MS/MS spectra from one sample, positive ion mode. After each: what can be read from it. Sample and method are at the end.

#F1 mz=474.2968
81.0701 <0.036> <C6H9+> / 93.0700 <0.036> <C7H9+>
95.0856 <0.037> <C7H11+> / 96.0558 <0.044> <C4H6N3+>
98.0965 <0.132> <C6H12N+> / 105.0702 <0.035> <C8H9+>
107.0859 <0.037> <C8H11+> / 109.0645 <0.035> <C7H9O+>
131.0861 <0.037> <C10H11+> / 135.0798 <0.046> <C9H11O+>
143.0854 <0.046> <C11H11+> / 164.1184 <0.037> <C9H14N3+>
174.1027 <0.059> <C10H12N3+> / 224.1396 <0.094> <C11H18N3O2+>
354.2435 <0.047> <C23H32NO2+> / 396.2646 <0.133> <C24H34N3O2+ loss of C2H6O3>
456.2869 <0.524> <C26H38N3O4+ loss of H2O> / 474.2973 <1.000> <C26H40N3O5+ precursor>
Annotation: The ion is C26H40N3O5+. RT 7.9 min.

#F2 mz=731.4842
93.0701 <0.037> / 110.0966 <0.030>
112.1124 <0.060> <C7H14N+> / 121.1013 <0.039>
149.0961 <0.079> <C10H13O+> / 156.1022 <1.000> <C8H14NO2+>
382.2593 <0.079> <C21H36NO5+> / 695.4636 <0.107> <C41H63N2O7+ loss of 2 H2O>
713.4770 <0.088> / 731.4847 <0.943> <C41H67N2O9+ precursor>
Annotation: Ion C41H67N2O9+; neutral C41H66N2O9, RDBE 10; structure open. RT 8.7 min.

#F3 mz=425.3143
81.0701 <0.087> <C6H9+> / 83.0856 <0.070> <C6H11+>
95.0856 <0.124> <C7H11+> / 97.1014 <0.056> <C7H13+>
105.0702 <0.042> <C8H9+> / 107.0856 <0.038>
109.1014 <0.090> <C8H13+> / 119.0855 <0.051> <C9H11+>
121.1013 <0.032> / 123.1170 <0.047> <C9H15+>
133.1015 <0.033> / 142.0263 <0.127> <C2H9NO4P+>
143.0859 <0.034> / 266.2846 <0.348> <C18H36N+>
284.2299 <0.038> / 284.2951 <1.000> <C18H38NO+>
364.2617 <0.032> / 382.2731 <0.121> <C18H41NO5P+ loss of C2H5N>
Annotation: Ion C20H46N2O5P+, likely [M+H]+ of C20H45N2O5P; structure open. Likely class: Organic phosphoric acids and derivatives. RT 9.2 min.
Ranked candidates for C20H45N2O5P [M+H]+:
- CCCCCCCCCCCCCCCC(O)C(N)COP(=O)(O)OCCN (in silico), p=0.19
- other, p=0.81

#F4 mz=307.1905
95.0855 <0.279> <C7H11+> / 105.0699 <0.313> <C8H9+>
107.0858 <0.373> <C8H11+> / 109.1012 <0.274>
119.0858 <0.428> <C9H11+> / 121.1012 <0.313> <C9H13+>
133.1013 <0.290> <C10H13+> / 135.0805 <0.263> <C9H11O+>
145.1012 <0.327> / 159.1172 <0.298> <C12H15+>
173.0961 <0.259> <C12H13O+> / 173.1328 <0.290>
187.1113 <0.271> <C13H15O+> / 247.1695 <0.280> <C16H23O2+ loss of C2H4O2>
261.1851 <0.385> <C17H25O2+ loss of CH2O2> / 271.1699 <0.321> <C18H23O2+ loss of 2 H2O>
289.1801 <0.663> <C18H25O3+ loss of H2O> / 307.1900 <1.000> <C18H27O4+ precursor>
Annotation: Level 3: related to the [M+H]+ ion of Damsin, C=C1C(=O)OC2C1CCC(C)C1CCC(=O)C12C, with +C3H6O (+58.0419 Da). Formula C18H26O4, [M+H]+. The link is tentative. RT 9.5 min.

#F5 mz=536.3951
81.0702 <0.044> <C6H9+> / 93.0697 <0.038>
95.0492 <0.035> / 95.0855 <0.057> <C7H11+>
98.0966 <0.044> <C6H12N+> / 107.0858 <0.042> <C8H11+>
112.1122 <0.055> <C7H14N+> / 119.0859 <0.032>
133.1015 <0.040> <C10H13+> / 161.0960 <0.032>
164.1435 <0.044> <C11H18N+> / 178.1595 <0.035>
220.1694 <0.041> <C14H22NO+> / 374.1330 <0.035>
482.3637 <0.425> <C31H48NO3+ loss of 3 H2O> / 500.3740 <1.000> <C31H50NO4+ loss of 2 H2O>
518.3843 <0.572> <C31H52NO5+ loss of H2O> / 536.3958 <0.981> <C31H54NO6+ precursor>
Annotation: Ion C31H54NO6+, likely [M+H]+ of C31H53NO6; structure open. RT 9.6 min.

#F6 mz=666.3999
82.0656 <0.045> <C5H8N+> / 86.0968 <0.102> <C5H12N+>
93.0701 <0.055> <C7H9+> / 95.0857 <0.050> <C7H11+>
104.1070 <0.290> <C5H14NO+> / 108.0811 <0.052> <C7H10N+>
125.0000 <0.055> / 131.0855 <0.081> <C10H11+>
133.1016 <0.048> <C10H13+> / 145.1017 <0.085>
159.1172 <0.045> <C12H15+> / 161.0965 <0.053> <C11H13O+>
184.0735 <0.658> <C9H12O4+•> / 211.1485 <0.046> <C16H19+>
229.1596 <0.046> <C16H21O+> / 630.3807 <0.075> <C39H52NO6+ loss of 2 H2O>
648.3906 <0.576> <C39H54NO7+ loss of H2O> / 666.4034 <1.000> <C39H56NO8+ precursor>
Annotation: Level 4: C39H56NO8+. RT 9.8 min.

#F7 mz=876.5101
85.0650 <0.474> <C5H9O+> / 107.0856 <0.391> <C8H11+>
121.0651 <0.381> <C8H9O+> / 131.0859 <0.319> <C10H11+>
133.1011 <0.312> <C10H13+> / 139.0755 <0.418> <C8H11O2+>
149.0964 <0.607> <C10H13O+> / 161.0965 <0.537> <C11H13O+>
165.0904 <0.337> <C10H13O2+> / 167.1070 <0.424> <C10H15O2+>
177.0911 <0.885> <C11H13O2+> / 179.1063 <0.339> <C11H15O2+>
191.1070 <0.326> <C12H15O2+> / 195.1018 <0.943> <C11H15O3+>
213.1119 <1.000> <C11H17O4+> / 257.1556 <0.302>
805.4550 <0.438> <C47H65O11+ loss of H9NO3> / 823.4698 <0.375> <C43H69NO14+•>
Annotation: The ion is C47H74NO14+. RT 10.7 min.

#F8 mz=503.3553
85.1014 <0.107> <C6H13+> / 89.0599 <0.686> <C4H9O2+>
93.0702 <0.131> <C7H9+> / 107.0856 <0.102> <C8H11+>
109.1013 <0.111> <C8H13+> / 121.0651 <0.389> <C8H9O+>
122.0681 <0.164> / 133.0860 <0.395> <C6H13O3+>
165.0910 <0.271> <C10H13O2+> / 166.0946 <0.125>
177.1127 <0.126> <C8H17O4+> / 209.1179 <0.115> <C12H17O3+>
248.2093 <0.104> / 292.2359 <0.210>
359.2063 <0.187> / 360.2108 <0.273>
486.3512 <0.140> / 503.3582 <1.000> <C25H52NaO8+ precursor>
Annotation: Ion C25H52NaO8+, likely [M+Na]+ of C25H52O8; structure open. Another ion of the same compound would help confirm this. RT 10.7 min.

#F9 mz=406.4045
83.0858 <0.051> <C6H11+> / 142.1592 <1.000> <C9H20N+>
283.2635 <0.228> / 406.4050 <0.176> <C27H52NO+ precursor>
Annotation: The ion is C27H52NO+. Likely class: Fatty Acyls. RT 11.5 min.

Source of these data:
Source given for the study: environmental samples
Mass spectrometer: Q Exactive
Method: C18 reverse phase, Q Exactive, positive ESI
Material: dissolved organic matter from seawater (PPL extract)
Extract: solid phase extraction (PPL), methanol
Study: Lab ETNP 2017 and 2018
